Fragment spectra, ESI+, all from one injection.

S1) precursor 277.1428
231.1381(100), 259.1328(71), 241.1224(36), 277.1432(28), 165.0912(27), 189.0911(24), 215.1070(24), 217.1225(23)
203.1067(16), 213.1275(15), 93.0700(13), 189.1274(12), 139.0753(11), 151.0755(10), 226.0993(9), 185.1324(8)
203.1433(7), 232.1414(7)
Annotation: Ion C16H21O4+, likely [M+H]+ of C16H20O4; structure open. RT 3.6 min.
Peak assignments: 93.0700 C7H9+; 139.0753 C8H11O2+; 151.0755 C9H11O2+; 165.0912 C10H13O2+; 185.1324 C14H17+ (loss of C2H4O4); 189.0911 C12H13O2+ (loss of C4H8O2); 189.1274 C13H17O+ (loss of C3H4O3); 203.1067 C13H15O2+ (loss of C3H6O2); 203.1433 C14H19O+ (loss of C2H2O3); 213.1275 C15H17O+ (loss of CH2O2 + H2O); 215.1070 C14H15O2+ (loss of C2H6O2); 217.1225 C14H17O2+ (loss of C2H4O2); 231.1381 C15H19O2+ (loss of CH2O2); 241.1224 C16H17O2+ (loss of 2 H2O); 259.1328 C16H19O3+ (loss of H2O); 277.1432 C16H21O4+ (precursor)
Structure candidates, most likely first: CC1=C(C)C(=O)C(CCC2(C)CCC(=O)O2)=C(C)C1=O as [M+H]+: 0.21; CC(=CCC1=C(C)C(=O)C(C)=C(C)C1=O)CCC(=O)O as [M+H]+: 0.16; Tocopheronic acid, CC1=C(C)C(=O)C(CCC(C)(O)CCC(=O)O)=C(C)C1=O as [M+H-H2O]+: 0.07; other: 0.56

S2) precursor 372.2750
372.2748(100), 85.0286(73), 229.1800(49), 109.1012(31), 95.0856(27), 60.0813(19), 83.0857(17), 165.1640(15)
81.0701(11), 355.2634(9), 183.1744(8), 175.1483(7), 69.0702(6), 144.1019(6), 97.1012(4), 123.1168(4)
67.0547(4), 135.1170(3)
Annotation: Lipid: CAR 13:1;O (C20H37NO5, [M+H]+). RT 3.5 min.
Peak assignments: 60.0813 C3H10N+; 67.0547 C5H7+; 69.0702 C5H9+; 81.0701 C6H9+; 83.0857 C6H11+; 85.0286 C4H5O2+; 95.0856 C7H11+; 97.1012 C7H13+; 109.1012 C8H13+; 123.1168 C9H15+; 135.1170 C10H15+; 144.1019 C7H14NO2+; 165.1640 C12H21+; 175.1483 C13H19+; 183.1744 C12H23O+; 229.1800 C13H25O3+; 372.2748 C20H38NO5+ (precursor)

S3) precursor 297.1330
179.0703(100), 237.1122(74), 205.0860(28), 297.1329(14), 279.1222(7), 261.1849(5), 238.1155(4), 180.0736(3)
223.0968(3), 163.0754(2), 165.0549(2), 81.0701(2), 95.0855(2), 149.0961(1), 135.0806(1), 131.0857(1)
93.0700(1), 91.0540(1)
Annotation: Ion C15H21O6+, likely [M+H]+ of C15H20O6; structure open. RT 3.7 min.
Peak assignments: 179.0703 C10H11O3+; 205.0860 C12H13O3+ (loss of C3H8O3); 237.1122 C13H17O4+ (loss of C2H4O2); 279.1222 C15H19O5+ (loss of H2O); 297.1329 C15H21O6+ (precursor)

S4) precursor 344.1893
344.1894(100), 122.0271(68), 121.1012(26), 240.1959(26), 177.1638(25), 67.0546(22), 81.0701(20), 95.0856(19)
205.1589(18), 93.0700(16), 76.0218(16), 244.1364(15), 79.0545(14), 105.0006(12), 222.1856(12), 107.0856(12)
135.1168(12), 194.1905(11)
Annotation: Composition C17H30NO4S+; not identified further. Likely class: Carboxylic acids and derivatives. RT 3.6 min.
Peak assignments: 67.0546 C5H7+; 76.0218 C2H6NS+; 79.0545 C6H7+; 81.0701 C6H9+; 93.0700 C7H9+; 95.0856 C7H11+; 105.0006 C3H5O2S+; 107.0856 C8H11+; 121.1012 C9H13+; 122.0271 C3H8NO2S+; 135.1168 C10H15+; 177.1638 C13H21+; 194.1905 C13H24N+; 205.1589 C14H21O+; 222.1856 C14H24NO+; 240.1959 C14H26NO2+; 244.1364 C12H22NO2S+; 344.1894 C17H30NO4S+ (precursor)

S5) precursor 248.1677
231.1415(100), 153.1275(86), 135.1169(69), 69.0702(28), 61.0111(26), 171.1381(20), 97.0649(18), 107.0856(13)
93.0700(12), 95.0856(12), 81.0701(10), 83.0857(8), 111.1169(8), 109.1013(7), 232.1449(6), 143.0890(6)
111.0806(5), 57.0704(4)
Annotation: Composition C12H26NO2S+; not identified further. RT 3.6 min.
Peak assignments: 61.0111 C2H5S+; 69.0702 C5H9+; 81.0701 C6H9+; 83.0857 C6H11+; 93.0700 C7H9+; 95.0856 C7H11+; 97.0649 C6H9O+; 107.0856 C8H11+; 109.1013 C8H13+; 111.0806 C7H11O+; 111.1169 C8H15+; 135.1169 C10H15+; 143.0890 C8H15S+; 153.1275 C10H17O+ (loss of C2H9NOS); 171.1381 C10H19O2+ (loss of C2H7NS); 231.1415 C12H23O2S+ (loss of NH3)

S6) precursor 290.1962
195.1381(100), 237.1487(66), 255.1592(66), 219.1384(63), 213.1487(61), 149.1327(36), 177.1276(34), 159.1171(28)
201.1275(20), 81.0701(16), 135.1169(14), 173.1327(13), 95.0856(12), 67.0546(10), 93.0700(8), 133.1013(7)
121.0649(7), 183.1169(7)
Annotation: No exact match. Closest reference: FA 13:1;O3 ([M+NH4]+ 278.1962), shifted by +12.0000 (+C). So [M+NH4]+ of C14H24O5. The scaffold is a hypothesis. RT 3.6 min.
Peak assignments: 81.0701 C6H9+; 93.0700 C7H9+; 95.0856 C7H11+; 121.0649 C8H9O+; 133.1013 C10H13+; 135.1169 C10H15+; 149.1327 C11H17+; 159.1171 C12H15+; 173.1327 C13H17+; 177.1276 C12H17O+; 195.1381 C12H19O2+ (loss of C2H9NO3); 201.1275 C14H17O+ (loss of H11NO4); 213.1487 C12H21O3+ (loss of C2H7NO2); 219.1384 C14H19O2+ (loss of H9NO3); 237.1487 C14H21O3+ (loss of 2 H2O + NH3); 255.1592 C14H23O4+ (loss of H2O + NH3)

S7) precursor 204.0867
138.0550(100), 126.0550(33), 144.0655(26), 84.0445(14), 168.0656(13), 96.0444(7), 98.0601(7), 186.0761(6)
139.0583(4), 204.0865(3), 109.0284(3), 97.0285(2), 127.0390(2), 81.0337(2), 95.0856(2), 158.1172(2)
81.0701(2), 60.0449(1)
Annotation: Composition C8H14NO5+; not identified further. Likely class: Organooxygen compounds. RT 3.7 min.
Peak assignments: 84.0445 C4H6NO+; 96.0444 C5H6NO+; 98.0601 C5H8NO+; 126.0550 C6H8NO2+ (loss of C2H6O3); 138.0550 C7H8NO2+ (loss of CH6O3); 144.0655 C6H10NO3+ (loss of C2H4O2); 168.0656 C8H10NO3+ (loss of 2 H2O); 186.0761 C8H12NO4+ (loss of H2O); 204.0865 C8H14NO5+ (precursor)

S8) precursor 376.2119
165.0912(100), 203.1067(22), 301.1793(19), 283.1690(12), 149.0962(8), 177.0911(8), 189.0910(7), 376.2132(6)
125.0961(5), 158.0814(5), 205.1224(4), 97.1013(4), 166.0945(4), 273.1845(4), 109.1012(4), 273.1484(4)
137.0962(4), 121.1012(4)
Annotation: Composition C21H30NO5+; not identified further. RT 3.7 min.
Peak assignments: 97.1013 C7H13+; 109.1012 C8H13+; 125.0961 C8H13O+; 149.0962 C10H13O+; 158.0814 C7H12NO3+; 165.0912 C10H13O2+; 177.0911 C11H13O2+; 189.0910 C12H13O2+; 203.1067 C13H15O2+; 205.1224 C13H17O2+; 273.1845 C18H25O2+; 283.1690 C19H23O2+ (loss of C2H7NO3); 301.1793 C19H25O3+ (loss of C2H5NO2); 376.2132 C21H30NO5+ (precursor)

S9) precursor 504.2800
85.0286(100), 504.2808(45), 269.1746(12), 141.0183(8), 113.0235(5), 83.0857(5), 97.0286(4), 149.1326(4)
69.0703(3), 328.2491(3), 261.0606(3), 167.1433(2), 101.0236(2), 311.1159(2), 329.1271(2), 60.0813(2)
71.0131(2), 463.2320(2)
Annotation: Tentative composition C24H42NO10+. RT 3.6 min.
Peak assignments: 83.0857 C6H11+; 85.0286 C4H5O2+; 113.0235 C5H5O3+; 141.0183 C6H5O4+; 269.1746 C15H25O4+; 504.2808 C24H42NO10+ (precursor)

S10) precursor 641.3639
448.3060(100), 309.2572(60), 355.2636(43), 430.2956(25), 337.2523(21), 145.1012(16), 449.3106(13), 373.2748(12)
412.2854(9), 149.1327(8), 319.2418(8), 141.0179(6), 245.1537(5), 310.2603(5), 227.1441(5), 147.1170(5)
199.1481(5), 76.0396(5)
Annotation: Ion C32H53N2O11+, likely [M+NH4]+ of C32H49NO11; structure open. Likely class: Steroids and steroid derivatives. RT 3.6 min.
Peak assignments: 76.0396 C2H6NO2+; 141.0179 C6H5O4+; 145.1012 C11H13+; 147.1170 C11H15+; 149.1327 C11H17+; 199.1481 C15H19+; 227.1441 C16H19O+; 245.1537 C16H21O2+; 309.2572 C23H33+; 319.2418 C24H31+; 337.2523 C24H33O+; 355.2636 C24H35O2+; 373.2748 C24H37O3+; 412.2854 C26H38NO3+; 430.2956 C26H40NO4+; 448.3060 C26H42NO5+
Structure candidates for C32H49NO11 [M+NH4]+, most likely first: CC(CCC(=O)NCC(=O)O)C1CCC2C3CCC4CC(OC(=O)C(O)C(O)C(O)C(O)C=O)CCC4(C)C3CC(=O)C12C (in silico): 0.08; CC(CCC(=O)NCC(=O)O)C1CCC2C3CCC4CC(OC5OC(C(=O)O)C(O)C(O)C5O)CCC4(C)C3CC(=O)C12C (in silico): 0.06; other: 0.86

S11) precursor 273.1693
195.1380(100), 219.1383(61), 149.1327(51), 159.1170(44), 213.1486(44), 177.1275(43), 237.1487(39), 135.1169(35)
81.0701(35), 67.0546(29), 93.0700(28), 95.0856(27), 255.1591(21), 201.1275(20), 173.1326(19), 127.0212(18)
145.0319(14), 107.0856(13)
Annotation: Ion C14H25O5+, likely [M+H]+ of C14H24O5; structure open. RT 3.6 min.
Peak assignments: 67.0546 C5H7+; 81.0701 C6H9+; 93.0700 C7H9+; 95.0856 C7H11+; 107.0856 C8H11+; 135.1169 C10H15+; 149.1327 C11H17+; 159.1170 C12H15+; 173.1326 C13H17+; 177.1275 C12H17O+ (loss of C2H8O4); 195.1380 C12H19O2+ (loss of C2H6O3); 201.1275 C14H17O+ (loss of H8O4); 213.1486 C12H21O3+ (loss of C2H4O2); 219.1383 C14H19O2+ (loss of 3 H2O); 237.1487 C14H21O3+ (loss of 2 H2O); 255.1591 C14H23O4+ (loss of H2O)
Structure candidates for C14H24O5 [M+H]+, most likely first: 8-[5-(carboxymethyl)oxolan-2-yl]octanoic acid, O=C(O)CCCCCCCC1CCC(CC(=O)O)O1: 0.34; other: 0.66

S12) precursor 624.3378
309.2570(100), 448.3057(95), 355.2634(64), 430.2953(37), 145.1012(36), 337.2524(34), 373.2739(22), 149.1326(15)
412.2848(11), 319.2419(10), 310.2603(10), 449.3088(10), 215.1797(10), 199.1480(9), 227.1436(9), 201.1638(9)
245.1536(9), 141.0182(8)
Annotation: Ion C32H50NO11+, likely [M+H]+ of C32H49NO11; structure open. Likely class: Steroids and steroid derivatives. RT 3.6 min.
Peak assignments: 141.0182 C6H5O4+; 145.1012 C11H13+; 149.1326 C11H17+; 199.1480 C15H19+; 201.1638 C15H21+; 215.1797 C16H23+; 227.1436 C16H19O+; 245.1536 C16H21O2+; 309.2570 C23H33+; 319.2419 C24H31+; 337.2524 C24H33O+; 355.2634 C24H35O2+; 373.2739 C24H37O3+; 412.2848 C26H38NO3+; 430.2953 C26H40NO4+; 448.3057 C26H42NO5+

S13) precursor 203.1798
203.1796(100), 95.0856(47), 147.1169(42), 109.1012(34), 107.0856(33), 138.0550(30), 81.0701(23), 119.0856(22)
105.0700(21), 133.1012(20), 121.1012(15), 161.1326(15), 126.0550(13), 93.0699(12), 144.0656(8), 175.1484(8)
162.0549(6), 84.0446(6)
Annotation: Composition C15H23+; not identified further. RT 3.6 min.
Peak assignments: 81.0701 C6H9+; 93.0699 C7H9+; 95.0856 C7H11+; 105.0700 C8H9+ (loss of C7H14); 107.0856 C8H11+ (loss of C7H12); 109.1012 C8H13+ (loss of C7H10); 119.0856 C9H11+ (loss of C6H12); 121.1012 C9H13+ (loss of C6H10); 133.1012 C10H13+ (loss of C5H10); 147.1169 C11H15+ (loss of C4H8); 161.1326 C12H17+ (loss of C3H6); 175.1484 C13H19+ (loss of C2H4); 203.1796 C15H23+ (precursor)

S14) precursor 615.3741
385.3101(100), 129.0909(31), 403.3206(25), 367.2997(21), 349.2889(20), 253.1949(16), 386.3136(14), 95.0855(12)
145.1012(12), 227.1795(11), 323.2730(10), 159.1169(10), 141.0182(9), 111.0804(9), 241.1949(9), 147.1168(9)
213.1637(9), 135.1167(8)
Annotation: Ion C32H55O11+, likely [M+H]+ of C32H54O11; structure open. Likely class: Steroids and steroid derivatives. RT 3.8 min.
Peak assignments: 95.0855 C7H11+; 111.0804 C7H11O+; 129.0909 C7H13O2+; 135.1167 C10H15+; 141.0182 C6H5O4+; 145.1012 C11H13+; 147.1168 C11H15+; 159.1169 C12H15+; 213.1637 C16H21+; 227.1795 C17H23+; 241.1949 C18H25+; 253.1949 C19H25+; 323.2730 C24H35+; 385.3101 C26H41O2+; 403.3206 C26H43O3+

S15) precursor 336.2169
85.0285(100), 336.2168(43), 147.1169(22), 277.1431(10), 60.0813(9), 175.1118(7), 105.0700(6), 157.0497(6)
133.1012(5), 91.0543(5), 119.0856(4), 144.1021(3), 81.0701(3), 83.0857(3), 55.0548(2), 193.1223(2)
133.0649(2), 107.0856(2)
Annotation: Composition C19H30NO4+; not identified further. Likely class: Fatty Acyls. RT 3.5 min.
Peak assignments: 60.0813 C3H10N+; 85.0285 C4H5O2+; 91.0543 C7H7+; 105.0700 C8H9+; 119.0856 C9H11+; 133.1012 C10H13+; 147.1169 C11H15+; 157.0497 C7H9O4+; 175.1118 C12H15O+; 277.1431 C16H21O4+ (loss of C3H9N); 336.2168 C19H30NO4+ (precursor)

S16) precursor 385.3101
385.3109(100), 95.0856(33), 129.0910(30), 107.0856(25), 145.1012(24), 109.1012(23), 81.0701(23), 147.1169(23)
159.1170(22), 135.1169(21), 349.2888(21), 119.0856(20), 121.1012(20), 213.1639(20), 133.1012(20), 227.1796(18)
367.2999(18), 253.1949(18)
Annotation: Composition C26H41O2+; not identified further. Likely class: Steroids and steroid derivatives. RT 3.8 min.
Peak assignments: 81.0701 C6H9+; 95.0856 C7H11+; 107.0856 C8H11+; 109.1012 C8H13+; 119.0856 C9H11+; 121.1012 C9H13+; 129.0910 C7H13O2+; 133.1012 C10H13+; 135.1169 C10H15+; 145.1012 C11H13+; 147.1169 C11H15+; 159.1170 C12H15+; 213.1639 C16H21+; 227.1796 C17H23+; 253.1949 C19H25+; 349.2888 C26H37+ (loss of 2 H2O); 367.2999 C26H39O+ (loss of H2O); 385.3109 C26H41O2+ (precursor)

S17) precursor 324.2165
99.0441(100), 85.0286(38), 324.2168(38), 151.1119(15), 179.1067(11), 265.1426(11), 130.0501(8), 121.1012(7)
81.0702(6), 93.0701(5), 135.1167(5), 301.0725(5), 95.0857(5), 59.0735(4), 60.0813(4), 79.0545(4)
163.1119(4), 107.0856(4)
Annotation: Composition C18H30NO4+; not identified further. RT 3.6 min.
Peak assignments: 60.0813 C3H10N+; 81.0702 C6H9+; 85.0286 C4H5O2+; 93.0701 C7H9+; 95.0857 C7H11+; 99.0441 C5H7O2+; 121.1012 C9H13+; 130.0501 C5H8NO3+; 135.1167 C10H15+; 151.1119 C10H15O+; 179.1067 C11H15O2+; 265.1426 C15H21O4+ (loss of C3H9N); 324.2168 C18H30NO4+ (precursor)

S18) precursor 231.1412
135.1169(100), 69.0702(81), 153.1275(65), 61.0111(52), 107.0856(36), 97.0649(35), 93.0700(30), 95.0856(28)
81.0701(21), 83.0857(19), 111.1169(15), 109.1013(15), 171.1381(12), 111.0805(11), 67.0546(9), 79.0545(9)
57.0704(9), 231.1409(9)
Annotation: Composition C12H23O2S+; not identified further. RT 3.5 min.
Peak assignments: 57.0704 C4H9+; 61.0111 C2H5S+; 67.0546 C5H7+; 69.0702 C5H9+; 79.0545 C6H7+; 81.0701 C6H9+; 83.0857 C6H11+; 93.0700 C7H9+; 95.0856 C7H11+; 97.0649 C6H9O+; 107.0856 C8H11+; 109.1013 C8H13+; 111.0805 C7H11O+; 111.1169 C8H15+; 135.1169 C10H15+ (loss of C2H8O2S); 153.1275 C10H17O+ (loss of C2H6OS); 171.1381 C10H19O2+ (loss of C2H4S); 231.1409 C12H23O2S+ (precursor)

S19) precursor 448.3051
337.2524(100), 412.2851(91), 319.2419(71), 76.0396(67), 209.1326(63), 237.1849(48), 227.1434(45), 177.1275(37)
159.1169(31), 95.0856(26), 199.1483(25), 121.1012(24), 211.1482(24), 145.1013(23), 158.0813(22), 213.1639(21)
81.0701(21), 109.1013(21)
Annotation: C26H43NO6, seen as [M+H-H2O]+. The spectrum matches glycocholic acid, CC(CCC(=O)NCC(=O)O)C1CCC2C3C(O)CC4CC(O)CCC4(C)C3CC(O)C12C (MSI level 2). Compound class: Steroids and steroid derivatives. RT 3.5 min.
Peak assignments: 76.0396 C2H6NO2+; 81.0701 C6H9+; 95.0856 C7H11+; 109.1013 C8H13+; 121.1012 C9H13+; 145.1013 C11H13+; 158.0813 C7H12NO3+; 159.1169 C12H15+; 199.1483 C15H19+; 209.1326 C16H17+; 211.1482 C16H19+; 213.1639 C16H21+; 227.1434 C16H19O+; 319.2419 C24H31+; 337.2524 C24H33O+; 412.2851 C26H38NO3+ (loss of 2 H2O)

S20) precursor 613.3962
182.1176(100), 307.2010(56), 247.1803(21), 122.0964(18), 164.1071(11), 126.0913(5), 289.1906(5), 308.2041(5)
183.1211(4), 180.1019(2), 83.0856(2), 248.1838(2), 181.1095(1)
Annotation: Unassigned. RT 3.5 min.

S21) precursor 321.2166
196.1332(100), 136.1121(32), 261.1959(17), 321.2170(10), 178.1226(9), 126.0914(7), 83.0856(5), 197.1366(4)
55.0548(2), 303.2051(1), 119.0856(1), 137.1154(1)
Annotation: Tentative composition C18H29N2O3+. RT 3.7 min.
Peak assignments: 83.0856 C6H11+; 126.0914 C7H12NO+; 136.1121 C9H14N+; 178.1226 C11H16NO+; 196.1332 C11H18NO2+; 261.1959 C16H25N2O+ (loss of C2H4O2); 321.2170 C18H29N2O3+ (precursor)

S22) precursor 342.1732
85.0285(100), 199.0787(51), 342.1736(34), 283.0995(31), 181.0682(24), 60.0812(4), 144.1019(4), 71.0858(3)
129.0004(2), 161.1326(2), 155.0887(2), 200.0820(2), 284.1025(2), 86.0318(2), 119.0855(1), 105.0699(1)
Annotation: Composition C17H28NO4S+; not identified further. This ion alone may not settle the call. RT 3.8 min.
Peak assignments: 60.0812 C3H10N+; 85.0285 C4H5O2+; 181.0682 C10H13OS+; 199.0787 C10H15O2S+; 283.0995 C14H19O4S+ (loss of C3H9N); 342.1736 C17H28NO4S+ (precursor)

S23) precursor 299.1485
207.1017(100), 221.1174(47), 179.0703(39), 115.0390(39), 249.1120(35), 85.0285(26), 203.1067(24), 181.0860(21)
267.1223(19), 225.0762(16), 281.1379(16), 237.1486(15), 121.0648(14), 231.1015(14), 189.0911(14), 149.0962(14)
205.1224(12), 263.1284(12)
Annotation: Ion C15H23O6+, likely [M+H]+ of C15H22O6; structure open. RT 3.5 min.
Peak assignments: 85.0285 C4H5O2+; 115.0390 C5H7O3+; 121.0648 C8H9O+; 149.0962 C10H13O+; 179.0703 C10H11O3+; 181.0860 C10H13O3+; 189.0911 C12H13O2+; 203.1067 C13H15O2+ (loss of C2H8O4); 205.1224 C13H17O2+ (loss of C2H6O4); 207.1017 C12H15O3+ (loss of C3H8O3); 221.1174 C13H17O3+ (loss of C2H6O3); 225.0762 C11H13O5+ (loss of C4H10O); 231.1015 C14H15O3+ (loss of CH8O3); 237.1486 C14H21O3+ (loss of CH2O3); 249.1120 C14H17O4+ (loss of CH6O2); 263.1284 C15H19O4+ (loss of 2 H2O); 267.1223 C14H19O5+ (loss of CH4O); 281.1379 C15H21O5+ (loss of H2O)

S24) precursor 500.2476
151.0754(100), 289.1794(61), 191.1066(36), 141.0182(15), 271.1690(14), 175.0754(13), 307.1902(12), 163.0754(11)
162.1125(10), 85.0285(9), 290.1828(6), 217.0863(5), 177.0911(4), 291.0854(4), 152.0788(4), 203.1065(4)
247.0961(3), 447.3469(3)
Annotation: Ion C24H38NO10+, likely [M+NH4]+ of C24H34O10; structure open. RT 3.7 min.
Peak assignments: 85.0285 C4H5O2+; 141.0182 C6H5O4+; 151.0754 C9H11O2+; 162.1125 C7H16NO3+; 163.0754 C10H11O2+; 175.0754 C11H11O2+; 177.0911 C11H13O2+; 191.1066 C12H15O2+; 203.1065 C13H15O2+; 217.0863 C13H13O3+; 271.1690 C18H23O2+; 289.1794 C18H25O3+; 307.1902 C18H27O4+

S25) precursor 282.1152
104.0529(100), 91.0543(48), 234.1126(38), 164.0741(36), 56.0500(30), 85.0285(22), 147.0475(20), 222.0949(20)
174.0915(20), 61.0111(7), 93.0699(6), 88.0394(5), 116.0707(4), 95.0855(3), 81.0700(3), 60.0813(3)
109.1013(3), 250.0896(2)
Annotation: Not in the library, but it fragments like a known compound (CSCCC(NC(=O)Cc1ccccc1)C(=O)O) offset by +14.0157 = +CH2. Likely C14H19NO3S, observed as [M+H]+. Probably one more CH2 (methylated form or homolog); the site is not known. The link is tentative. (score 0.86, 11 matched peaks). RT 3.7 min.
Peak assignments: 56.0500 C3H6N+; 61.0111 C2H5S+; 85.0285 C4H5O2+; 88.0394 C3H6NO2+; 91.0543 C7H7+; 104.0529 C4H10NS+; 116.0707 C5H10NO2+; 147.0475 C6H11O2S+; 164.0741 C6H14NO2S+; 174.0915 C11H12NO+; 222.0949 C12H16NOS+ (loss of C2H4O2); 234.1126 C13H16NO3+ (loss of CH4S)

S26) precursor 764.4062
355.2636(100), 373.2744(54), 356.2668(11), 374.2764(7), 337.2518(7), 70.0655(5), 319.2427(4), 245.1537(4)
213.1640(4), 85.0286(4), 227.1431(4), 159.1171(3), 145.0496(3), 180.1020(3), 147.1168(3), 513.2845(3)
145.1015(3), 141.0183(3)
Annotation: Ion C36H62NO16+, likely [M+NH4]+ of C36H58O16; structure open. Likely class: Steroids and steroid derivatives. RT 3.6 min.
Peak assignments: 245.1537 C16H21O2+; 319.2427 C24H31+; 337.2518 C24H33O+; 355.2636 C24H35O2+; 373.2744 C24H37O3+
Structure candidates for C36H58O16 [M+NH4]+, most likely first: CC(CCC(=O)O)C1CCC2C3C(O)CC4CC(OC5OC(C(=O)O)C(O)C(OC6OC(CO)C(O)C(O)C6O)C5O)CCC4(C)C3CC(O)C12C (in silico): 0.06; CC(CCC(=O)O)C1CCC2C3C(O)CC4CC(OC5OC(C(=O)O)C(OC6OC(CO)C(O)C(O)C6O)C(O)C5O)CCC4(C)C3CC(O)C12C (in silico): 0.05; other: 0.89

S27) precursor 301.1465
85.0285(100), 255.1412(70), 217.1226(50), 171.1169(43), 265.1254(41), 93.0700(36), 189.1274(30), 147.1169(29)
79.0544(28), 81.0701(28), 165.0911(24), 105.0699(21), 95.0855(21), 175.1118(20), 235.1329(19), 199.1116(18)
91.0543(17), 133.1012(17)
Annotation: Composition C15H25O4S+; not identified further. RT 3.7 min.
Peak assignments: 79.0544 C6H7+; 81.0701 C6H9+; 85.0285 C4H5O2+; 91.0543 C7H7+; 93.0700 C7H9+; 95.0855 C7H11+; 105.0699 C8H9+; 133.1012 C10H13+; 147.1169 C11H15+; 165.0911 C10H13O2+; 171.1169 C13H15+; 175.1118 C12H15O+; 189.1274 C13H17O+; 199.1116 C14H15O+; 217.1226 C14H17O2+ (loss of CH8O2S); 235.1329 C14H19O3+ (loss of CH6OS); 255.1412 C14H23O2S+ (loss of CH2O2); 265.1254 C15H21O2S+ (loss of 2 H2O)

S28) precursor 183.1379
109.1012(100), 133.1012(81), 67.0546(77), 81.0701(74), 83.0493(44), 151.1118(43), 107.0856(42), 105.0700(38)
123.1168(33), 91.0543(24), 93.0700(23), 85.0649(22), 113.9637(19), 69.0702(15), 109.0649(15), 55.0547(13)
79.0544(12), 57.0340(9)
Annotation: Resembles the [M+H-H2O]+ spectrum of 3-hydroxy-4-decenoic acid (CCCCCC=CC(O)CC(=O)O, m/z 169.1223); the precursor differs by +CH2. Ion formula C11H19O2+. Probably one more CH2 (methylated form or homolog); the site is not known. RT 3.8 min.
Peak assignments: 55.0547 C4H7+; 57.0340 C3H5O+; 67.0546 C5H7+; 69.0702 C5H9+; 79.0544 C6H7+; 81.0701 C6H9+; 83.0493 C5H7O+; 85.0649 C5H9O+ (loss of C6H10O); 91.0543 C7H7+ (loss of C4H12O2); 93.0700 C7H9+ (loss of C4H10O2); 105.0700 C8H9+ (loss of C3H10O2); 107.0856 C8H11+ (loss of C3H8O2); 109.0649 C7H9O+ (loss of C4H10O); 109.1012 C8H13+ (loss of C3H6O2); 123.1168 C9H15+ (loss of C2H4O2); 133.1012 C10H13+ (loss of CH6O2); 151.1118 C10H15O+ (loss of CH4O)

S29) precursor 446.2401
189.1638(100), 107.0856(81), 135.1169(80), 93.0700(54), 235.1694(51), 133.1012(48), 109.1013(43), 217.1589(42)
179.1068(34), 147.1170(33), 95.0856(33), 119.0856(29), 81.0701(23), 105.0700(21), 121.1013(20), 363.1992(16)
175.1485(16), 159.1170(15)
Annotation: Ion C21H36NO9+, likely [M+NH4]+ of C21H32O9; structure open. Likely class: Prenol lipids. RT 3.5 min.
Peak assignments: 81.0701 C6H9+; 93.0700 C7H9+; 95.0856 C7H11+; 105.0700 C8H9+; 107.0856 C8H11+; 109.1013 C8H13+; 119.0856 C9H11+; 121.1013 C9H13+; 133.1012 C10H13+; 135.1169 C10H15+; 147.1170 C11H15+; 159.1170 C12H15+; 175.1485 C13H19+; 179.1068 C11H15O2+; 189.1638 C14H21+; 217.1589 C15H21O+; 235.1694 C15H23O2+

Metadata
Organism or sample type: Homo sapiens
Instrument: Q Exactive
Material: urine
Method: C18 positive ESI, Q Exactive
Clinical group: healthy
Extract: methanol
Study: Amerindians UrbanizationGradient
MassIVE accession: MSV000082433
